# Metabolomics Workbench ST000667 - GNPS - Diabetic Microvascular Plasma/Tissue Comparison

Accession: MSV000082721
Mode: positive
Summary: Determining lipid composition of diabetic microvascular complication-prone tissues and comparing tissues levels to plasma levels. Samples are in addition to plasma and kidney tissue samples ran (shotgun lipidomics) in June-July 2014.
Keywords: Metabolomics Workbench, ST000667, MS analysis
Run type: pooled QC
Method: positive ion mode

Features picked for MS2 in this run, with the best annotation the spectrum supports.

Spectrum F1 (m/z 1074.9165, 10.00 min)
strong (>30%): 1074.9192 [precursor] 1056.9084 [C66H122NO8+ loss of H2O]
medium (5-30%): 630.6147 [C42H80NO2+]
weak (<5%): 264.2688 [C18H34N+] 427.3044 [C24H43O6+] 612.6052 [C42H78NO+] 632.6298 [C42H82NO2+] 648.6290 614.6147
Assignment: Likely formula C66H123NO9 ([M+H]+, ion C66H124NO9+). Class: Sphingolipids. Estimated probability 0.96.
Structure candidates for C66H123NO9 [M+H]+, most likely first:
  CCCCCCC=CCCCCCCCCCC(=O)OC1C(OCC(NC(=O)CCCCCCCCCCCCCC=CCCCCCCCC)C(O)C=CCCCCCCCCCCCCC)OC(CO)C(O)C1O (in silico) (17%)
  none of these (83%)

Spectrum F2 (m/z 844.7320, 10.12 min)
strong (>30%): 844.7296 [precursor]
medium (5-30%): 571.4688 [C37H63O4+] 573.4836 [C37H65O4+] 575.4979 577.5133 547.4683 [C35H63O4+] 827.7031 549.4835 [C35H65O4+] 545.4508 551.4985 [C35H67O4+] 599.4965
weak (<5%): 523.4684 [C33H63O4+] 603.5304 [C39H71O4+] 601.5142 [C39H69O4+] 313.2715 [C19H37O3+] 809.6892 842.0095 261.2213 259.2048 339.2885 233.1901 659.5932 135.1173 263.2377 337.2714 521.4478 239.2350 311.2578
Assignment: Precursor ion composition C53H98NO6+; no structure assigned.

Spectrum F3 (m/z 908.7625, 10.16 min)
strong (>30%): 908.7611 [precursor] 826.6921 [C52H92NO6+ loss of C6H10]
medium (5-30%): 575.5002 [C37H67O4+] 891.7344 635.4924 611.5017 [C40H67O4+] 589.5163 [C38H69O4+]
weak (<5%): 563.4966 603.5322 [C39H71O4+] 601.5189 [C39H69O4+] 587.4952 609.4927 825.6792 904.7265 621.4865 337.2722
Assignment: The ion is C58H102NO6+. Class: Glycerolipids. Estimated probability 0.97.

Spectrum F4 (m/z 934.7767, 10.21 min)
strong (>30%): 852.7051 [C54H94NO6+ loss of C6H10] 934.7643
medium (5-30%): 601.5115
weak (<5%): 589.5142 [C38H69O4+] 851.7021
Assignment: The ion is C60H104NO6+. Class: Glycerolipids. Estimated probability 0.98.

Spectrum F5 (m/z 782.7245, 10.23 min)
strong (>30%): 782.7170 [precursor] 509.4524 [C32H61O4+] 537.4835 [C34H65O4+] 523.4690 [C33H63O4+]
medium (5-30%): 551.4948
weak (<5%): 495.4406 [C31H59O4+] 565.5126 211.2054 [C14H27O+] 481.4168 225.2192 239.2385
Assignment: Tentative composition C48H96NO6+.

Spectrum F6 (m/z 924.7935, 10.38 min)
strong (>30%): 924.7905 [precursor] 625.5146 [C41H69O4+]
medium (5-30%): 627.5295 [C41H71O4+] 907.7664 601.5142 [C39H69O4+] 599.4976 603.5287 651.5295 [C43H71O4+]
weak (<5%): 629.5441 577.5127 575.4987 [C37H67O4+] 889.7525 597.4820 578.5173 579.5225 339.2885 [C21H39O3+] 289.2512 [C20H33O+] 653.5433 921.8206 337.2715 623.5003 263.2365 265.2511
Assignment: Precursor ion composition C59H106NO6+; no structure assigned.

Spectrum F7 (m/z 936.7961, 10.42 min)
strong (>30%): 854.7186 [C54H96NO6+ loss of C6H10]
medium (5-30%): 936.7900 [precursor]
weak (<5%): 853.7194 591.5295 919.7671
Assignment: The ion is C60H106NO6+. Class: Glycerolipids. Estimated probability 0.93.

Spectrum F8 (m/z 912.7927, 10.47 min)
strong (>30%): 912.7900 [precursor]
medium (5-30%): 615.5309 [C40H71O4+] 601.5140 [C39H69O4+] 599.4984 [C39H67O4+] 608.8555 895.7645 603.5279 613.5177 [C40H69O4+] 609.8624 607.8495 610.8674
weak (<5%): 617.5456 [C40H73O4+] 611.8765 612.8759 339.2852 589.5129 883.7657 625.5193 [C41H69O4+] 597.4882 [C39H65O4+] 613.8813 265.2519 [C18H33O+] 603.1226 639.5267 337.2747 [C21H37O3+] 602.5506 [C39H72NO3+] 263.2359 [C18H31O+] 627.5329 [C41H71O4+] 577.5161 [C37H69O4+]
Assignment: Level 4: C58H106NO6+.
